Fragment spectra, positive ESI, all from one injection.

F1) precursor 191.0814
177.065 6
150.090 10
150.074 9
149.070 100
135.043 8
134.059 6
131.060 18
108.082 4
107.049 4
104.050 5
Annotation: Composition C10H11N2O2+; not identified further. Estimated probability 0.99. tR 161 s.

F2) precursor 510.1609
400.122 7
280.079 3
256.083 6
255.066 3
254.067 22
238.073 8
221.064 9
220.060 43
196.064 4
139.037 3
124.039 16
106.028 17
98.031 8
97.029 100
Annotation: Likely formula C23H27NO12 ([M+H]+, ion C23H28NO12+). Class: Organooxygen compounds. Estimated probability 0.97. tR 147 s.
Possible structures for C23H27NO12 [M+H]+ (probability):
- O=C(OCC1(O)COC(OC2C(Oc3ccc(O)cc3)OC(CO)C(O)C2O)C1O)c1cccnc1 (in silico) (0.22)
- other (0.78)

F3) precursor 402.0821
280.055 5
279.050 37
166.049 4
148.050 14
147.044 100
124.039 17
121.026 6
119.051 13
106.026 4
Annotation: Likely formula C19H15NO9 ([M+H]+, ion C19H16NO9+). Class: Carboxylic acids and derivatives. Estimated probability 0.98. tR 158 s.
Possible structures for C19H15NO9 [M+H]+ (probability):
- O=C(C=Cc1ccc(O)cc1)OC(C(=O)O)C(OC(=O)c1cccnc1)C(=O)O (in silico) (0.21)
- other (0.79)

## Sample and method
Source given for the study: food metagenome
Instrument: maXis
Extract: ethanol
Setting: food
Food type: Peanut_butter_reduced_sugar
Method: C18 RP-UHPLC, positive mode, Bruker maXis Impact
Material: peanut butter
Dataset: GFOP - Food subset - Ion Identity Networking
Keywords: GFOP, Food, FoodOmics, untargeted metabolomics
